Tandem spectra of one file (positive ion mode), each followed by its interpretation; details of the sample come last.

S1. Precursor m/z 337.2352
105.066:27, 107.077:18, 111.080:28 = C7H11O+, 161.134:18 = C12H17+, 173.132:25 = C13H17+, 187.148:46 = C14H19+, 199.149:28, 201.171:24, 229.170:18, 255.210:34 = C19H27+, 256.233:18, 271.200:35, 273.221:100 = C19H29O+, 274.226:32, 291.230:30 = C19H31O2+, 300.204:18, 301.216:93 = C20H29O2+, 302.217:32, 318.222:24, 319.221:45, 335.216:31, 337.234:41 = C20H33O4+ precursor.
Identity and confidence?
The ion is C20H33O4+. (p = 0.94). RT 308 s.

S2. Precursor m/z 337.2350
109.102:13 = C8H13+, 123.119:12 = C9H15+, 147.118:7 = C11H15+, 193.124:18 = C12H17O2+, 199.144:7, 245.156:10, 245.225:100 = C18H29+, 246.238:8, 255.212:36 = C19H27+, 256.213:10, 271.206:21 = C19H27O+, 273.223:62 = C19H29O+, 274.224:9, 289.212:7, 291.233:67 = C19H31O2+, 301.217:61 = C20H29O2+, 302.218:14, 318.218:11, 319.225:50 = C20H31O3+, 320.235:9, 335.224:13, 337.239:37 = C20H33O4+ precursor.
Best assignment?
Ion C20H33O4+, likely [M+H]+ of C20H32O4; structure open. (p = 0.97). RT 289 s.

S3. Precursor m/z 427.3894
109.101:9 = C8H13+, 121.100:4 = C9H13+, 123.118:4 = C9H15+, 125.133:3 = C9H17+, 135.118:8 = C10H15+, 137.130:6 = C10H17+, 147.117:9 = C11H15+, 149.131:7 = C11H17+, 163.149:8 = C12H19+, 189.167:4, 191.177:9 = C14H23+, 192.184:8, 193.192:4, 205.191:11, 207.190:4, 217.196:8 = C16H25+, 219.209:34 = C16H27+, 220.211:4, 221.191:5 = C15H25O+, 409.382:32 = C30H49+, 410.384:12, 427.392:100 = C30H51O+ precursor.
Which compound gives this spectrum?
The ion is C30H51O+. (p = 0.93). RT 472 s.

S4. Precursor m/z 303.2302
107.098:5, 109.102:13 = C8H13+, 121.103:10 = C9H13+, 123.118:25 = C9H15+, 130.078:5, 134.059:7, 134.095:7, 143.087:5 = C11H11+, 145.102:14 = C11H13+, 149.129:5, 149.149:6, 165.125:10, 173.132:8 = C13H17+, 193.121:20 = C12H17O2+, 201.167:13, 217.051:6, 247.169:8 = C16H23O2+, 257.225:76 = C19H29+, 258.226:6, 285.225:8, 287.196:5, 303.233:100 = C20H31O2+ precursor.
Annotation?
The ion is C20H31O2+. Likely class: Prenol lipids. (p = 0.99). RT 432 s.

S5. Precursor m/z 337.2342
83.085:19 = C6H11+, 109.102:27 = C8H13+, 119.085:18 = C9H11+, 121.102:22 = C9H13+, 125.095:20 = C8H13O+, 135.121:16, 187.147:21 = C14H19+, 193.119:23, 199.151:23, 203.144:18 = C14H19O+, 203.182:18, 245.227:22 = C18H29+, 255.212:59 = C19H27+, 273.221:100 = C19H29O+, 274.225:40, 289.219:17 = C19H29O2+, 291.236:46, 301.217:72 = C20H29O2+, 302.215:23, 317.208:27, 319.230:73 = C20H31O3+, 320.228:66.
Best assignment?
Ion C20H33O4+, likely [M+H]+ of C20H32O4; structure open. (p = 0.92). RT 313 s.

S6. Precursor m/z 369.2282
85.068:10, 85.101:100 = C6H13+, 86.104:8, 89.065:9, 99.118:54 = C7H15+, 100.125:25, 107.068:47, 108.074:13, 113.135:64, 114.136:19, 127.148:94 = C9H19+, 183.211:17 = C13H27+, 187.029:14 = C4H11O6S+, 288.211:7, 289.273:41 = C17H37O3+, 289.324:7, 290.275:10, 317.697:11, 320.236:8, 323.202:8, 328.671:10, 367.186:9.
Annotation?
Ion C17H37O6S+, likely [M+H]+ of C17H36O6S; structure open. Likely class: Organic sulfuric acids and derivatives. (p = 0.93). RT 347 s.
Structure candidates for C17H36O6S [M+H]+, most likely first: 2-(2-tridecoxyethoxy)ethyl hydrogen sulfate, CCCCCCCCCCCCCOCCOCCOS(=O)(=O)O: 0.27; 2-(2-tridecan-2-yloxyethoxy)ethyl hydrogen sulfate, CCCCCCCCCCCC(C)OCCOCCOS(=O)(=O)O: 0.07; not listed: 0.66

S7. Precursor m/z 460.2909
133.085:11 = C6H13O3+, 195.127:24, 286.698:4, 299.166:7, 319.281:9 = C18H39O4+, 363.310:100 = C20H43O5+, 364.315:15, 380.332:22, 381.338:5.
Identity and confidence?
The ion is C20H46NO8S+. Likely class: Organic sulfuric acids and derivatives. (p = 0.97). RT 346 s.

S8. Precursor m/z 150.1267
91.053:11 = C7H7+, 119.085:23 = C9H11+, 120.086:9, 131.984:3, 150.129:100 = C10H16N+ precursor.
Which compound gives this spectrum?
The ion is C10H16N+. Likely class: Benzene and substituted derivatives. (p = 0.92). RT 264 s.

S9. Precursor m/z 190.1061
122.019:7, 144.102:100 = C7H14NO2+, 145.112:8, 148.950:8, 172.096:10 = C8H14NO3+, 190.109:32 = C8H16NO4+ precursor.
What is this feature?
The ion is C8H16NO4+. Likely class: Carboxylic acids and derivatives. (p = 1.00). RT 126 s.

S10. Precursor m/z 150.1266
91.059:15, 119.086:19 = C9H11+, 150.128:100 = C10H16N+ precursor.
What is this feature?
The ion is C10H16N+. Likely class: Benzene and substituted derivatives. (p = 0.92). RT 575 s.

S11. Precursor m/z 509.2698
385.293:28 = C20H42NaO5+, 386.298:6, 429.317:100 = C22H46NaO6+, 430.323:22, 465.250:8.
What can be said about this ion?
Ion C22H46NaO9S+, likely [M+Na]+ of C22H46O9S; structure open. Likely class: Organic sulfuric acids and derivatives. (p = 0.94). RT 343 s.
Structure candidates for C22H46O9S [M+Na]+, most likely first: C12-alkyl-5-ethoxy-sulfate, CCCCCCCCCCCCOCCOCCOCCOCCOCCOS(=O)(=O)O: 0.43; not listed: 0.57

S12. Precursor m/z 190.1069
91.054:5 = C7H7+, 106.077:16, 144.102:100 = C7H14NO2+, 144.984:7, 145.929:7, 148.947:10, 172.095:8.
Identity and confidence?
The ion is C8H16NO4+. Likely class: Carboxylic acids and derivatives. (p = 0.96). RT 122 s.

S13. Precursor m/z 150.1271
91.049:41, 119.085:76 = C9H11+, 150.129:100 = C10H16N+ precursor.
Best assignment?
The ion is C10H16N+. Likely class: Benzene and substituted derivatives. (p = 1.00). RT 539 s.

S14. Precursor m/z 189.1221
86.115:27, 125.985:15, 132.101:48 = C6H14NO2+, 143.119:86 = C7H15N2O+, 144.114:17, 146.959:16, 171.113:20 = C8H15N2O2+, 172.114:12, 189.125:100 = C8H17N2O3+ precursor.
What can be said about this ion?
Ion C8H17N2O3+, likely [M+H]+ of C8H16N2O3; structure open. Likely class: Carboxylic acids and derivatives. (p = 0.92). RT 48 s.
Structure candidates for C8H16N2O3 [M+H]+, most likely first: Gly-Leu, CC(C)CC(NC(=O)CN)C(=O)O: 0.30; Gly-Ile, CCC(C)C(NC(=O)CN)C(=O)O: 0.11; not listed: 0.59

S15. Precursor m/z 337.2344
109.104:23, 147.118:17 = C11H15+, 161.132:21 = C12H17+, 173.132:38 = C13H17+, 187.146:21, 229.152:15, 245.226:41 = C18H29+, 255.216:21, 271.202:15 = C19H27O+, 272.208:21, 273.225:70, 289.219:32 = C19H29O2+, 291.231:57 = C19H31O2+, 292.236:23, 301.179:16, 301.214:54 = C20H29O2+, 302.224:19, 317.207:22, 318.212:24, 319.227:100 = C20H31O3+, 320.227:27, 335.224:29.
Identity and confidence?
Ion C20H33O4+, likely [M+H]+ of C20H32O4; structure open. (p = 0.92). RT 287 s.

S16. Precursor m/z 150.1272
91.054:24 = C7H7+, 95.087:12 = C7H11+, 119.086:39 = C9H11+, 150.127:100 = C10H16N+ precursor.
What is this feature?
The ion is C10H16N+. Likely class: Benzene and substituted derivatives. (p = 1.00). RT 265 s.

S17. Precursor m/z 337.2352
97.101:12 = C7H13+, 109.102:11 = C8H13+, 121.103:13 = C9H13+, 123.119:9, 135.117:9 = C10H15+, 179.075:6, 189.163:13 = C14H21+, 193.124:31 = C12H17O2+, 201.164:6 = C15H21+, 245.225:100 = C18H29+, 246.231:25, 255.212:18 = C19H27+, 273.222:66 = C19H29O+, 291.234:85 = C19H31O2+, 292.239:14, 301.218:44 = C20H29O2+, 302.219:12, 317.213:10, 319.228:45 = C20H31O3+, 320.230:7, 335.219:12, 337.237:55 = C20H33O4+ precursor.
What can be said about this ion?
Ion C20H33O4+, likely [M+H]+ of C20H32O4; structure open. (p = 0.97). RT 290 s.

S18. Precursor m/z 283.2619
89.062:21, 95.086:34 = C7H11+, 99.083:14, 107.085:13 = C8H11+, 111.118:14 = C8H15+, 121.104:24, 129.090:17 = C7H13O2+, 135.115:38 = C10H15+, 139.150:15, 149.131:14 = C11H17+, 151.160:14, 155.137:14, 157.122:27 = C9H17O2+, 171.140:18, 181.159:34 = C12H21O+, 191.182:13, 195.177:19, 196.988:14, 247.243:58 = C18H31+, 265.253:100 = C18H33O+, 265.302:15, 283.259:27.
Annotation?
The ion is C18H35O2+. (p = 0.99). RT 465 s.

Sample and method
Organism or sample type: Homo sapiens
Acquired on: maXis
Preparation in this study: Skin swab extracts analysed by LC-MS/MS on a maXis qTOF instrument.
Sample: material: skin swab extract
Data set: skin swabs
